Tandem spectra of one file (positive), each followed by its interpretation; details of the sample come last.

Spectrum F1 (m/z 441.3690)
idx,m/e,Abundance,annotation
1,81.0701,5,C6H9+
2,98.0965,16,C6H12N+
3,116.1071,5,C6H14NO+
4,170.1541,22,C10H20NO+
5,198.1489,100,C11H20NO2+
6,226.1440,38,C12H20NO3+
7,295.2383,12,C17H31N2O2+
8,313.2488,47,C17H33N2O3+
9,369.3114,5,C21H41N2O3+ loss of C4H8O
10,441.3689,14,C25H49N2O4+ precursor
ID: Ion formula C25H49N2O4+; adduct and structure open. Confidence 0.96. Elutes at 10.3 min.

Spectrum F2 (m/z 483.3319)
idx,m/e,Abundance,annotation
1,83.0493,47,C5H7O+
2,95.0856,48,C7H11+
3,121.1013,39,C9H13+
4,125.0598,100,C7H9O2+
5,125.0962,57,C8H13O+
6,135.1168,47,C10H15+
7,143.0704,63,C7H11O3+
8,143.1068,37,C8H15O2+
9,447.3112,48,C27H43O5+ loss of 2 H2O
10,465.3220,83,C27H45O6+ loss of H2O
ID: Ion formula C27H47O7+; adduct and structure open. Confidence 0.99. Elutes at 10.3 min.

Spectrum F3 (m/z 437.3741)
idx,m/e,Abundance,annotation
1,81.0701,71,C6H9+
2,95.0856,69,C7H11+
3,107.0856,41,C8H11+
4,109.1013,55,C8H13+
5,119.0856,39,C9H11+
6,121.1013,48,C9H13+
7,226.1440,93,C12H20NO3+
8,384.3270,52,C26H42NO+ loss of 2 H2O + NH3
9,385.3105,97,
10,402.3373,100,C26H44NO2+ loss of H2O + NH3
ID: Formula C26H48N2O3 ([M+H]+), rings plus double bonds: 4. No structure assigned. Elutes at 10.3 min.

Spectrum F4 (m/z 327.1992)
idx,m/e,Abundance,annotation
1,81.0701,17,C6H9+
2,95.0856,20,C7H11+
3,107.0856,16,C8H11+
4,109.1013,20,C8H13+
5,135.0806,94,C9H11O+
6,165.0371,16,C9H9OS+
7,165.0912,100,C10H13O2+
8,277.1624,20,C17H25OS+ loss of CH6O2
9,295.1729,27,C17H27O2S+ loss of CH4O
10,309.1857,19,
ID: Tentative composition C18H31O3S+. Confidence 0.79. Elutes at 10.3 min.

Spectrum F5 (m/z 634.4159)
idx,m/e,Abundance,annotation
1,87.0442,48,C4H7O2+
2,89.0598,18,C4H9O2+
3,103.0391,100,C4H7O3+
4,121.0649,15,C8H9O+
5,131.0704,16,C6H11O3+
6,133.0860,13,C6H13O3+
7,175.0968,12,C8H15O4+
8,233.1903,18,C16H25O+
9,277.2166,29,C18H29O2+
10,634.4175,13,C32H60NO11+ precursor
ID: Likely formula C32H56O11 ([M+NH4]+, ion C32H60NO11+). Class: Benzene and substituted derivatives. Confidence 0.99. Elutes at 10.4 min.
Structure candidates for C32H56O11 [M+NH4]+, most likely first: CC(C)(C)CC(C)(C)c1ccc(OCCOCCOCCOCCOCCOCCOCCOCCOCC(=O)O)cc1 (in silico) (0.09); CCCCCCCCc1ccccc1OCCOCCOCCOCCOCCOCCOCCOCCOCC(=O)O (0.06); CCCCCCCCc1ccc(OCCOCCOCCOCCOCCOCCOCCOCCOCC(=O)O)cc1 (0.03); not listed (0.82)

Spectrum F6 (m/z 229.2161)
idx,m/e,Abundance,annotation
1,85.1013,40,C6H13+
2,89.0598,100,
3,95.0858,4,C7H11+
4,100.1121,6,
5,101.1155,4,
6,211.1292,5,
ID: Likely formula C14H28O2 ([M+H]+, ion C14H29O2+). Class: Fatty Acyls. Confidence 0.98. Elutes at 10.7 min.
Structure candidates for C14H28O2 [M+H]+, most likely first: Decyl butyrate, CCCCCCCCCCOC(=O)CCC (0.09); Decyl isobutyrate, CCCCCCCCCCOC(=O)C(C)C (0.07); not listed (0.84)

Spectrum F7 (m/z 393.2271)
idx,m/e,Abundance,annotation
1,83.0857,6,C6H11+
2,85.1013,100,C6H13+
3,89.0598,77,
4,109.1012,6,C8H13+
5,115.0755,10,C6H11O2+
6,133.0860,23,
7,149.0234,96,C8H5O3+
8,177.1123,9,
9,195.1227,14,C8H19O5+
10,375.2717,7,
ID: Likely formula C22H32O6 ([M+H]+, ion C22H33O6+). Confidence 0.95. Elutes at 10.7 min.

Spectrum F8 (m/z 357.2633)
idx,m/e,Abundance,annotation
1,95.0856,12,C7H11+
2,109.1013,16,C8H13+
3,111.0441,33,C6H7O2+
4,135.1169,12,C10H15+
5,153.1275,20,C10H17O+
6,163.1119,34,C11H15O+
7,181.1225,41,C11H17O2+
8,191.1069,52,C12H15O2+
9,209.1174,20,
10,227.1281,100,C12H19O4+
ID: Likely formula C20H36O5 ([M+H]+, ion C20H37O5+). Confidence 0.99. Elutes at 10.7 min.

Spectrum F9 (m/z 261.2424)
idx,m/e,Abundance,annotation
1,85.1013,100,C6H13+
2,87.0805,11,C5H11O+
3,99.1168,4,C7H15+
4,103.0754,17,C5H11O2+
ID: Likely formula C15H32O3 ([M+H]+, ion C15H33O3+). Confidence 0.89. Elutes at 10.7 min.
Structure candidates for C15H32O3 [M+H]+, most likely first: CCCCCCCCCCOCCOCC(C)O (in silico) (0.12); not listed (0.88)

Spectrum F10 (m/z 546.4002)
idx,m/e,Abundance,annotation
1,89.0598,75,
2,121.0649,29,C8H9O+
3,133.0860,58,
4,165.0912,21,C10H13O2+
5,177.1124,17,
6,247.2059,18,C17H27O+
7,265.1526,100,
8,291.2321,29,C19H31O2+
9,403.2331,16,C20H35O8+
10,529.3745,16,C29H53O8+ loss of NH3
ID: Ion formula C29H56NO8+; adduct and structure open. Confidence 1.00. Elutes at 10.8 min.

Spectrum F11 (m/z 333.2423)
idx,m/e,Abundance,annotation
1,89.0598,6,
2,175.0759,7,C11H11O2+
3,189.0915,5,C12H13O2+
4,193.0861,13,C11H13O3+
5,207.1017,16,C12H15O3+
6,221.1174,5,C13H17O3+
7,259.1712,6,
8,277.1801,60,C17H25O3+ loss of C4H8
9,315.2321,100,C21H31O2+ loss of H2O
ID: Ion formula C21H33O3+; adduct and structure open. Confidence 1.00. Elutes at 11.1 min.

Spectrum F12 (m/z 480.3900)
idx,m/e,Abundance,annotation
1,82.0654,20,
2,87.0442,83,C4H7O2+
3,89.0598,95,
4,95.0857,19,C7H11+
5,100.0760,17,
6,103.0754,30,C5H11O2+
7,121.0860,75,C5H13O3+
8,131.0703,98,C6H11O3+
9,133.0860,100,
10,207.1229,83,C9H19O5+
ID: Likely formula C25H50O7 ([M+NH4]+, ion C25H54NO7+). Confidence 0.92. Elutes at 11.5 min.

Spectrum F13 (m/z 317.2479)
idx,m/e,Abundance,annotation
1,81.0701,8,C6H9+
2,93.0700,18,C7H9+
3,95.0856,9,C7H11+
4,121.1012,21,C9H13+
5,125.0963,32,C8H13O+
6,177.1272,10,C12H17O+
7,191.1432,23,C13H19O+
8,215.1436,9,C15H19O+
9,285.2214,32,C20H29O+ loss of CH4O
10,317.2477,100,C21H33O2+ precursor
ID: Ion formula C21H33O2+; adduct and structure open. Confidence 1.00. Elutes at 11.5 min.

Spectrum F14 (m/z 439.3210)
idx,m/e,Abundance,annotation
1,89.0598,6,
2,95.0853,5,C7H11+
3,109.1012,9,C8H13+
4,151.1480,5,C11H19+
5,195.1387,9,C12H19O2+
6,297.1852,18,C20H25O2+
7,353.2478,100,C24H33O2+ loss of C5H10O
8,439.3207,62,C29H43O3+ precursor
ID: Ion formula C29H43O3+; adduct and structure open. Confidence 0.97. Elutes at 11.9 min.

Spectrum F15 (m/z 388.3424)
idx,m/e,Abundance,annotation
1,83.0493,5,C5H7O+
2,101.0598,40,C5H9O2+
3,111.0441,45,C6H7O2+
4,129.0547,83,C6H9O3+
5,147.0653,100,C6H11O4+
6,259.1906,5,C14H27O4+
ID: Ion formula C22H46NO4+; adduct and structure open. Class: Fatty Acyls. Confidence 1.00. Elutes at 12.0 min.

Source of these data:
Source given for the study: environmental samples
MS platform: Q Exactive
Study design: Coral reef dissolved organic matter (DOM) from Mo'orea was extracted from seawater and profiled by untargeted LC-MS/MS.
Setting: coral reef, Mo'orea
Material: seawater DOM (PPL extract)
Method: Q Exactive LC-MS/MS, PPL extract
Dataset: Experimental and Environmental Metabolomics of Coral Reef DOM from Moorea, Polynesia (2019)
